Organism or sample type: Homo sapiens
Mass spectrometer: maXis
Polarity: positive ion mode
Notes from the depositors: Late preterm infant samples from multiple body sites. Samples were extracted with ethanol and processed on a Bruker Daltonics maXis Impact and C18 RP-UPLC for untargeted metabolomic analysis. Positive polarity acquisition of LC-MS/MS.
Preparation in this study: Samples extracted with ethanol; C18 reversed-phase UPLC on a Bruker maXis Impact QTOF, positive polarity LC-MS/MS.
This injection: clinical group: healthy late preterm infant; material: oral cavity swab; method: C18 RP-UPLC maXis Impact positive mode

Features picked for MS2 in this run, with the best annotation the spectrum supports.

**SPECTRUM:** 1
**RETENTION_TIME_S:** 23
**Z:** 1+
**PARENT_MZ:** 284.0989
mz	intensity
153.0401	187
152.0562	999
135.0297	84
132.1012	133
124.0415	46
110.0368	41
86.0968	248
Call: Likely formula C10H13N5O5 ([M+H]+, ion C10H14N5O5+). Confidence 0.96.
Candidates for C10H13N5O5 [M+H]+, with the chance of each: Guanosine, Nc1nc2c(ncn2C2OC(CO)C(O)C2O)c(=O)[nH]1 42% | not listed 58%
Annotated peaks: 153.0401 C5H5N4O2+ | 124.0415 C6H6NO2+

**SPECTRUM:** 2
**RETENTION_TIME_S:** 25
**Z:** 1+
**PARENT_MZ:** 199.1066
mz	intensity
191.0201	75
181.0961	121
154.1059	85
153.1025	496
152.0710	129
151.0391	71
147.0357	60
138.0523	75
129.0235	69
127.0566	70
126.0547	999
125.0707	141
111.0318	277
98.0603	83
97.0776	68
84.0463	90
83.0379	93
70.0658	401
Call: Ion formula C9H15N2O3+; adduct and structure open. Confidence 0.99.
Annotated peaks: 181.0961 C9H13N2O2+ loss of H2O | 153.1025 C8H13N2O+ loss of CH2O2 | 152.0710 C8H10NO2+ loss of CH5NO | 126.0547 C6H8NO2+ loss of C3H7NO | 125.0707 C6H9N2O+ loss of C3H6O2 | 98.0603 C5H8NO+ | 97.0776 C5H9N2+ | 84.0463 C4H6NO+ | 70.0658 C4H8N+

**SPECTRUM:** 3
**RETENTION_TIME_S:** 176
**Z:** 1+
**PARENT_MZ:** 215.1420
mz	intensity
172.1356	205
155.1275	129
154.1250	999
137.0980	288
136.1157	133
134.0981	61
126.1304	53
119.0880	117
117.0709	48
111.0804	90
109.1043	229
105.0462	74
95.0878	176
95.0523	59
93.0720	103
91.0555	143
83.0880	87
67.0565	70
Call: Likely formula C10H18N2O3 ([M+H]+, ion C10H19N2O3+). Confidence 0.92.
Candidates for C10H18N2O3 [M+H]+, with the chance of each: Dethiobiotin, CC1NC(=O)NC1CCCCCC(=O)O 38% | 2-[1-[(carbamoylamino)methyl]cyclohexyl]acetic acid, NC(=O)NCC1(CC(=O)O)CCCCC1 4% | not listed 58%
Annotated peaks: 172.1356 C9H18NO2+ loss of HNCO | 154.1250 C9H16NO+ loss of CH3NO2 | 137.0980 C9H13O+ loss of CH6N2O2 | 134.0981 C9H12N+ loss of CH7NO3 | 117.0709 C9H9+ loss of CH10N2O3 | 111.0804 C7H11O+ | 105.0462 C6H5N2+ | 95.0878 C7H11+ | 93.0720 C7H9+ | 91.0555 C7H7+

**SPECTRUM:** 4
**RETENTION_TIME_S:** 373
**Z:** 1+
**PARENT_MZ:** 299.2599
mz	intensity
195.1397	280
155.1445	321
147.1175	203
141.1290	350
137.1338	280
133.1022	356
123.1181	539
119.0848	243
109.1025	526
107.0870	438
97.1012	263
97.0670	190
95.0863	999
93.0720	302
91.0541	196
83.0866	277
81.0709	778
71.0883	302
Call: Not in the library, but it fragments like FA 18:2;O offset by +2.0157 = +H2. (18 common, 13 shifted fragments) Likely C18H34O3, observed as [M+H]+. Treat the relationship as a lead only.
Annotated peaks: 155.1445 C10H19O+ | 147.1175 C11H15+ | 141.1290 C9H17O+ | 137.1338 C10H17+ | 133.1022 C10H13+ | 123.1181 C9H15+ | 119.0848 C9H11+ | 109.1025 C8H13+ | 107.0870 C8H11+ | 97.1012 C7H13+ | 97.0670 C6H9O+ | 95.0863 C7H11+ | 93.0720 C7H9+ | 91.0541 C7H7+ | 83.0866 C6H11+ | 81.0709 C6H9+
